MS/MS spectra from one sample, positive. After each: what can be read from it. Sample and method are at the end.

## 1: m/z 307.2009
83.0857 = 5% (C6H11+)
122.0964 = 37% (C8H12N+)
126.0913 = 8% (C7H12NO+)
164.1071 = 10% (C10H14NO+)
182.1176 = 100% (C10H16NO2+)
247.1804 = 20% (C15H23N2O+)
307.2010 = 10% (C17H27N2O3+ precursor)
Assignment: Tentative composition C17H27N2O3+. Retention time: 3.5 min.

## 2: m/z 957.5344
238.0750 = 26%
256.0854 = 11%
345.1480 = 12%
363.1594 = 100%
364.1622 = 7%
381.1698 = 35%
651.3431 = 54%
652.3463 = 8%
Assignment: No confident match or formula. Retention time: 3.5 min.

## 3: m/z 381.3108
67.0546 = 7% (C5H7+)
72.0811 = 100% (C4H10N+)
81.0701 = 7% (C6H9+)
89.1074 = 70% (C4H13N2+)
95.0856 = 10% (C7H11+)
98.0601 = 9% (C5H8NO+)
109.1012 = 5% (C8H13+)
115.0867 = 5% (C5H11N2O+)
131.0855 = 5% (C10H11+)
229.1951 = 10%
247.2056 = 6% (C17H27O+)
257.1897 = 6%
292.2266 = 7% (C18H30NO2+)
328.2630 = 6% (C22H34NO+)
346.2740 = 18% (C22H36NO2+)
363.3008 = 44% (C22H39N2O2+)
381.3116 = 22% (C22H41N2O3+ precursor)
Assignment: Composition C22H41N2O3+; not identified further. Retention time: 3.5 min.

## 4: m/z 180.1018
56.9653 = 3%
81.0701 = 1% (C6H9+)
91.0543 = 1% (C7H7+)
93.0700 = 1% (C7H9+)
97.9915 = 1%
107.0855 = 1% (C8H11+)
110.0965 = 2% (C7H12N+)
116.0018 = 1%
119.0856 = 2% (C9H11+)
120.0808 = 12% (C8H10N+)
121.0651 = 1% (C8H9O+)
121.0888 = 7%
121.1011 = 1%
122.0967 = 1% (C8H12N+)
133.1011 = 1%
134.0963 = 2% (C9H12N+)
135.0805 = 3% (C9H11O+)
136.1122 = 3% (C9H14N+)
138.0914 = 12% (C8H12NO+)
162.0915 = 6% (C10H12NO+)
163.0755 = 4% (C10H11O2+)
180.1020 = 100% (C10H14NO2+ precursor)
Assignment: Composition C10H14NO2+; not identified further. Retention time: 3.6 min.

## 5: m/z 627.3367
83.0857 = 20% (C6H11+)
126.0914 = 50% (C7H12NO+)
150.0915 = 18% (C9H12NO+)
166.0865 = 42% (C9H12NO2+)
168.1021 = 19% (C9H14NO2+)
180.1020 = 91% (C10H14NO2+)
181.1059 = 9%
184.0970 = 34% (C9H14NO3+)
205.1339 = 13% (C12H17N2O+)
291.1699 = 44% (C16H23N2O3+)
299.1388 = 14% (C17H19N2O3+)
301.1539 = 12% (C17H21N2O3+)
303.1695 = 21% (C17H23N2O3+)
309.1804 = 9% (C16H25N2O4+)
334.2128 = 20% (C18H28N3O3+)
359.1604 = 25% (C19H23N2O5+)
377.1710 = 100% (C19H25N2O6+)
378.1743 = 10%
466.2338 = 37% (C26H32N3O5+)
484.2444 = 28% (C26H34N3O6+)
502.2548 = 37% (C26H36N3O7+)
591.3182 = 13% (C33H43N4O6+)
Assignment: Ion C33H47N4O8+, likely [M+H]+ of C33H46N4O8; structure open. Likely class: Tetrapyrroles and derivatives. Retention time: 3.6 min.

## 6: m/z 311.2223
67.0546 = 39% (C5H7+)
69.0702 = 30% (C5H9+)
81.0701 = 70% (C6H9+)
83.0857 = 33% (C6H11+)
93.0700 = 49% (C7H9+)
95.0856 = 61% (C7H11+)
97.1012 = 28% (C7H13+)
105.0700 = 33% (C8H9+)
107.0856 = 61% (C8H11+)
109.1012 = 40% (C8H13+)
119.0856 = 41% (C9H11+)
121.1012 = 46%
125.0961 = 43% (C8H13O+)
133.1012 = 42%
145.1011 = 30% (C11H13+)
147.1169 = 32% (C11H15+)
149.0963 = 29% (C10H13O+)
159.1170 = 27% (C12H15+)
265.1911 = 31%
275.2001 = 100% (C18H27O2+)
293.2107 = 65% (C18H29O3+)
294.1700 = 80%
Assignment: Composition C18H31O4+; not identified further. Retention time: 3.6 min.

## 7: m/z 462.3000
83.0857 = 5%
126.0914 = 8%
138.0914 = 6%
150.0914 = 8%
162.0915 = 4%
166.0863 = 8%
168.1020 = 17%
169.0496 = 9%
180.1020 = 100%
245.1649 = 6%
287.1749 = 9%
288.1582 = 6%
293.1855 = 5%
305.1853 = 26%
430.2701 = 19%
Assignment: Not annotated. Retention time: 3.7 min.

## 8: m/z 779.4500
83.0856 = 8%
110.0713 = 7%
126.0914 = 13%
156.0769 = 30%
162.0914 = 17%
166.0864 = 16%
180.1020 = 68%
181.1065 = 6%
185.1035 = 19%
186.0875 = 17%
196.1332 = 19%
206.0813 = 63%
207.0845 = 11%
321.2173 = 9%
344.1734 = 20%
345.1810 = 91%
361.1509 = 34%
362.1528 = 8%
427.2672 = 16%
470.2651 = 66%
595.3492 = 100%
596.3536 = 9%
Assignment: Not annotated. Retention time: 3.7 min.

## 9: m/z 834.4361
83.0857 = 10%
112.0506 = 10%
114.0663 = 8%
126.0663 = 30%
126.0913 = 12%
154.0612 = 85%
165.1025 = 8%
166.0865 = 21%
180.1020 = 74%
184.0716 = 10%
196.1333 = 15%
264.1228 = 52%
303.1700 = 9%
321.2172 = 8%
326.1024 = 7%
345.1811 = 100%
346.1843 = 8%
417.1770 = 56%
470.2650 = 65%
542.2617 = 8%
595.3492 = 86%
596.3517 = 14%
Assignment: Unknown. Retention time: 3.7 min.

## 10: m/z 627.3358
83.0857 = 10% (C6H11+)
126.0914 = 15% (C7H12NO+)
166.0865 = 8% (C9H12NO2+)
180.1019 = 97% (C10H14NO2+)
287.1391 = 7% (C16H19N2O3+)
289.1541 = 6% (C16H21N2O3+)
299.1383 = 17% (C17H19N2O3+)
301.1539 = 11% (C17H21N2O3+)
303.1689 = 9% (C17H23N2O3+)
305.1848 = 6% (C17H25N2O3+)
335.1602 = 11% (C17H23N2O5+)
343.1660 = 7% (C19H23N2O4+)
359.1605 = 22% (C19H23N2O5+)
361.1763 = 6% (C19H25N2O5+)
377.1709 = 100% (C19H25N2O6+)
378.1745 = 8%
424.2229 = 7% (C24H30N3O4+)
466.2336 = 42% (C26H32N3O5+)
484.2441 = 22% (C26H34N3O6+)
502.2547 = 51% (C26H36N3O7+)
591.3177 = 16% (C33H43N4O6+)
609.3276 = 8% (C33H45N4O7+)
Assignment: Ion C33H47N4O8+, likely [M+H]+ of C33H46N4O8; structure open. Likely class: Tetrapyrroles and derivatives. Retention time: 3.8 min.

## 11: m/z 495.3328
67.0547 = 31% (C5H7+)
69.0703 = 26% (C5H9+)
81.0701 = 100% (C6H9+)
83.0857 = 26% (C6H11+)
85.0650 = 50% (C5H9O+)
93.0700 = 36% (C7H9+)
95.0856 = 56% (C7H11+)
99.0805 = 76% (C6H11O+)
107.0856 = 40% (C8H11+)
109.1012 = 31% (C8H13+)
119.0856 = 30% (C9H11+)
121.1012 = 31%
125.0961 = 48% (C8H13O+)
133.1013 = 34%
136.0757 = 27%
145.1013 = 27% (C11H13+)
149.0962 = 27% (C10H13O+)
159.1170 = 28% (C12H15+)
161.1326 = 25% (C12H17+)
165.0549 = 32% (C9H9O3+)
180.1019 = 49%
182.0813 = 44%
Assignment: Composition C28H47O7+; not identified further. Retention time: 3.8 min.
Candidates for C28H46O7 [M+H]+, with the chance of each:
  Pladienolide A, CCC(O)C(C)C1OC1CC(C)C=CC=C(C)C1OC(=O)CC(O)CCC(C)(O)C(O)C=CC1C 0.10
  CCC(O)C(C)C1OC1CC(C)C=CC=CC1OC(=O)C(C)C(O)CCC(C)(O)C(O)C=CC1C 0.07
  CCC(O)C(C)C1OC1CC(C)(O)C=CC=C(C)C1OC(=O)CC(O)CCC(C)(O)CC=CC1C 0.04
  CCC(O)C(C)C1OC1CC(C)C=CC=C(C)C1OC(=O)CC(O)CCC(C)(O)CCC(=O)C1C 0.03
  other 0.76

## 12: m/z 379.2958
67.0546 = 11% (C5H7+)
69.0702 = 5% (C5H9+)
70.0655 = 10% (C4H8N+)
72.0811 = 75% (C4H10N+)
81.0700 = 14% (C6H9+)
93.0699 = 8% (C7H9+)
95.0855 = 16% (C7H11+)
98.0600 = 5% (C5H8NO+)
107.0855 = 6% (C8H11+)
109.1012 = 11% (C8H13+)
113.0596 = 5% (C6H9O2+)
119.0855 = 6% (C9H11+)
121.1011 = 5%
133.1011 = 6%
149.1325 = 4% (C11H17+)
227.1794 = 6%
245.1899 = 7% (C17H25O+)
255.1741 = 8%
344.2585 = 17% (C22H34NO2+)
361.2849 = 25% (C22H37N2O2+)
362.2683 = 16% (C22H36NO3+)
379.2957 = 100% (C22H39N2O3+ precursor)
Assignment: Ion C22H39N2O3+, likely [M+H]+ of C22H38N2O3; structure open. Retention time: 3.8 min.

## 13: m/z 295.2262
67.0546 = 46% (C5H7+)
71.0859 = 48% (C5H11+)
81.0701 = 63% (C6H9+)
83.0857 = 35% (C6H11+)
93.0699 = 53% (C7H9+)
95.0856 = 71% (C7H11+)
97.1013 = 38% (C7H13+)
99.0805 = 51% (C6H11O+)
105.0700 = 30% (C8H9+)
107.0856 = 59% (C8H11+)
109.1013 = 41% (C8H13+)
119.0856 = 38% (C9H11+)
121.1012 = 48%
125.0961 = 46% (C8H13O+)
127.1118 = 31% (C8H15O+)
133.1012 = 47%
135.1168 = 34% (C10H15+)
151.1119 = 43% (C10H15O+)
168.1020 = 49%
169.1056 = 57%
277.2154 = 100% (C18H29O2+)
295.2252 = 51% (C18H31O3+ precursor)
Assignment: Composition C18H31O3+; not identified further. Retention time: 3.9 min.

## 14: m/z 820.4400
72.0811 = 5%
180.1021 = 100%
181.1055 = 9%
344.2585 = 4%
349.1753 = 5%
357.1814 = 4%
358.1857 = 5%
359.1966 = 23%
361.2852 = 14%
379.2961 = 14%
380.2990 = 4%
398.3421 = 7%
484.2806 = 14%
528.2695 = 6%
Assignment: No confident match or formula. Retention time: 3.9 min.

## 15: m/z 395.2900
67.0546 = 12% (C5H7+)
70.0655 = 100% (C4H8N+)
81.0701 = 16% (C6H9+)
87.0918 = 49% (C4H11N2+)
88.0758 = 15% (C4H10NO+)
93.0700 = 6% (C7H9+)
95.0856 = 9% (C7H11+)
107.0856 = 7% (C8H11+)
109.1013 = 8% (C8H13+)
121.1013 = 6%
133.1013 = 6%
147.0805 = 9% (C10H11O+)
151.0756 = 6% (C9H11O2+)
163.0755 = 7% (C10H11O2+)
180.1020 = 15% (C10H14NO2+)
245.1902 = 9% (C17H25O+)
273.1849 = 7%
330.2427 = 21% (C21H32NO2+)
359.2695 = 37% (C22H35N2O2+)
360.2516 = 8% (C22H34NO3+)
377.2802 = 55% (C22H37N2O3+)
395.2904 = 34% (C22H39N2O4+ precursor)
Assignment: Ion C22H39N2O4+, likely [M+H]+ of C22H38N2O4; structure open. Retention time: 3.9 min.

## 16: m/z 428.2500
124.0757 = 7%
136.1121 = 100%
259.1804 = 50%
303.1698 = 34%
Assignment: Not annotated. Retention time: 3.9 min.

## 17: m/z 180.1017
56.9653 = 4%
80.0498 = 1% (C5H6N+)
81.0700 = 1% (C6H9+)
91.0544 = 1% (C7H7+)
93.0700 = 1% (C7H9+)
97.9914 = 2%
107.0732 = 1%
107.0856 = 1% (C8H11+)
110.0964 = 2% (C7H12N+)
116.0019 = 2%
119.0855 = 1% (C9H11+)
120.0809 = 11% (C8H10N+)
121.0650 = 1% (C8H9O+)
121.0887 = 7%
121.1014 = 1%
133.1013 = 1%
134.0963 = 2% (C9H12N+)
136.1122 = 4% (C9H14N+)
138.0914 = 13% (C8H12NO+)
152.0530 = 2%
162.0914 = 5% (C10H12NO+)
180.1020 = 100% (C10H14NO2+ precursor)
Assignment: Composition C10H14NO2+; not identified further. Retention time: 4.0 min.

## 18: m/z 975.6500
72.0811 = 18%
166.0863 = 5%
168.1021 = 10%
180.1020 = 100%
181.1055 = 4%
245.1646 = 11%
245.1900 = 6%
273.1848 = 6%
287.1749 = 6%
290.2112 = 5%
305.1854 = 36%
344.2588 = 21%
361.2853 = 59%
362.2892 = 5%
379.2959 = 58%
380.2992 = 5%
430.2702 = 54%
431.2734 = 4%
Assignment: Not annotated. Retention time: 4.0 min.

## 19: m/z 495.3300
55.0548 = 21% (C4H7+)
67.0546 = 22% (C5H7+)
69.0703 = 29% (C5H9+)
81.0701 = 100% (C6H9+)
85.0650 = 40%
93.0700 = 35% (C7H9+)
95.0856 = 53% (C7H11+)
99.0805 = 78% (C6H11O+)
105.0700 = 24% (C8H9+)
107.0856 = 32% (C8H11+)
109.1013 = 25% (C8H13+)
119.0856 = 34% (C9H11+)
121.1013 = 25%
131.0704 = 36%
131.0854 = 24% (C10H11+)
133.1012 = 33%
145.1014 = 31% (C11H13+)
147.1170 = 21% (C11H15+)
149.0962 = 30% (C10H13O+)
159.1169 = 28% (C12H15+)
161.1326 = 24% (C12H17+)
221.1534 = 22%
Assignment: Level 3: related to the [M+H]+ ion of Ecdysterone, CC(C)(O)CCC(O)C(C)(O)C1CCC2(O)C3=CC(=O)C4CC(O)C(O)CC4(C)C3CCC12C, with +CH2 (+14.0157 Da). That gives C28H46O7 ([M+H]+). The link is tentative. Retention time: 4.0 min.

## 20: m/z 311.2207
67.0546 = 28% (C5H7+)
71.0859 = 36% (C5H11+)
81.0701 = 35% (C6H9+)
83.0857 = 24% (C6H11+)
93.0700 = 27% (C7H9+)
95.0492 = 18% (C6H7O+)
95.0856 = 40% (C7H11+)
97.1013 = 20% (C7H13+)
99.0805 = 35% (C6H11O+)
107.0856 = 34% (C8H11+)
109.1012 = 39% (C8H13+)
119.0856 = 23% (C9H11+)
121.1013 = 24%
123.0805 = 19% (C8H11O+)
125.0962 = 33% (C8H13O+)
133.1012 = 25%
139.1118 = 26% (C9H15O+)
151.1119 = 26% (C10H15O+)
163.1119 = 23% (C11H15O+)
257.1904 = 19% (C18H25O+)
275.2003 = 67% (C18H27O2+)
293.2106 = 100% (C18H29O3+)
Assignment: Composition C18H31O4+; not identified further. Likely class: Fatty Acyls. Retention time: 4.1 min.

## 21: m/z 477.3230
67.0547 = 31% (C5H7+)
69.0703 = 32% (C5H9+)
79.0545 = 23% (C6H7+)
81.0701 = 100% (C6H9+)
83.0858 = 22% (C6H11+)
85.0650 = 47% (C5H9O+)
93.0700 = 38% (C7H9+)
95.0856 = 55% (C7H11+)
99.0806 = 78% (C6H11O+)
105.0700 = 27% (C8H9+)
107.0857 = 35% (C8H11+)
109.1013 = 29% (C8H13+)
119.0858 = 29% (C9H11+)
121.1012 = 30%
125.0962 = 22% (C8H13O+)
131.0856 = 22% (C10H11+)
133.1013 = 35%
135.1169 = 22% (C10H15+)
145.1014 = 29% (C11H13+)
147.1171 = 22% (C11H15+)
149.0963 = 28% (C10H13O+)
159.1170 = 26% (C12H15+)
Assignment: Composition C28H45O6+; not identified further. Likely class: Prenol lipids. Retention time: 4.1 min.

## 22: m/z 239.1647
67.0547 = 45% (C5H7+)
69.0703 = 46% (C5H9+)
79.0546 = 34% (C6H7+)
81.0701 = 65% (C6H9+)
93.0700 = 48% (C7H9+)
95.0493 = 32% (C6H7O+)
95.0856 = 100% (C7H11+)
105.0700 = 43% (C8H9+)
107.0856 = 37% (C8H11+)
109.1014 = 46% (C8H13+)
119.0857 = 71% (C9H11+)
123.0805 = 54% (C8H11O+)
133.1013 = 37%
137.0962 = 45% (C9H13O+)
145.1012 = 31% (C11H13+)
161.1327 = 62% (C12H17+)
175.1483 = 43% (C13H19+)
185.1327 = 59% (C14H17+)
203.1434 = 58% (C14H19O+)
221.1541 = 82% (C14H21O2+)
222.1855 = 36%
239.1632 = 36% (C14H23O3+ precursor)
Assignment: Composition C14H23O3+; not identified further. Retention time: 4.1 min.

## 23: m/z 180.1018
56.9653 = 7%
81.0701 = 2% (C6H9+)
91.0543 = 2% (C7H7+)
93.0700 = 2% (C7H9+)
97.9914 = 3%
105.0700 = 2% (C8H9+)
110.0965 = 2% (C7H12N+)
116.0020 = 2%
119.0856 = 3% (C9H11+)
120.0525 = 1%
120.0809 = 12% (C8H10N+)
121.0650 = 1% (C8H9O+)
121.0886 = 8%
121.1013 = 2%
133.1012 = 2%
134.0964 = 2% (C9H12N+)
135.0804 = 1% (C9H11O+)
135.1169 = 1%
136.1122 = 3% (C9H14N+)
138.0914 = 14% (C8H12NO+)
162.0914 = 5% (C10H12NO+)
180.1021 = 100% (C10H14NO2+ precursor)
Assignment: Composition C10H14NO2+; not identified further. Retention time: 4.1 min.

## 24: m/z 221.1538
79.0545 = 25% (C6H7+)
81.0701 = 29% (C6H9+)
91.0543 = 20% (C7H7+)
93.0700 = 37% (C7H9+)
95.0856 = 25% (C7H11+)
105.0700 = 37% (C8H9+)
107.0856 = 31% (C8H11+)
119.0856 = 52% (C9H11+)
121.1012 = 18%
123.0805 = 15% (C8H11O+)
133.1012 = 29%
143.0856 = 16% (C11H11+)
145.1014 = 18% (C11H13+)
147.1169 = 13% (C11H15+)
159.1169 = 19% (C12H15+)
161.0964 = 15% (C11H13O+)
161.1326 = 100% (C12H17+)
163.1120 = 14% (C11H15O+)
175.1481 = 24% (C13H19+)
185.1326 = 45% (C14H17+)
203.1432 = 56% (C14H19O+)
221.1538 = 78% (C14H21O2+ precursor)
Assignment: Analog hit: Walleminone | C=C1CC(O)C(O)C(C)C(=O)CC2C1CC2(C)C | [M+H-H2O]+ | delta -14.0157 | -CH2. That gives C14H21O2+. The formula is firmer than the structure. May be an in-source fragment of scan 22. Retention time: 4.1 min.

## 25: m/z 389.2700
81.0701 = 23% (C6H9+)
93.0700 = 14% (C7H9+)
95.0492 = 22%
95.0856 = 25% (C7H11+)
105.0699 = 14% (C8H9+)
107.0856 = 21% (C8H11+)
109.1012 = 17% (C8H13+)
119.0856 = 16% (C9H11+)
121.1012 = 18%
123.0806 = 13%
125.0961 = 18%
133.1013 = 14%
135.0805 = 15%
145.1013 = 28% (C11H13+)
147.1169 = 26% (C11H15+)
149.0963 = 13%
159.1170 = 13% (C12H15+)
227.1440 = 14%
245.1538 = 21% (C16H21O2+)
335.2360 = 31% (C24H31O+)
353.2480 = 100% (C24H33O2+)
371.2598 = 59% (C24H35O3+)
Assignment: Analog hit: cholic acid | CC(CCC(=O)O)C1CCC2C3C(O)CC4CC(O)CCC4(C)C3CC(O)C12C | [M+H-H2O]+ | delta -2.0157 | -H2. That gives C24H37O4+. The formula is firmer than the structure. Retention time: 4.2 min.

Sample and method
Organism: Homo sapiens
Instrument: Q Exactive
Sample metadata: clinical group: healthy; material: feces; method: C18 positive ESI, Q Exactive; extract: ethanol-water (9:1)
Data set: Amerindians UrbanizationGradient
Tags: feces, urine, skin, urban
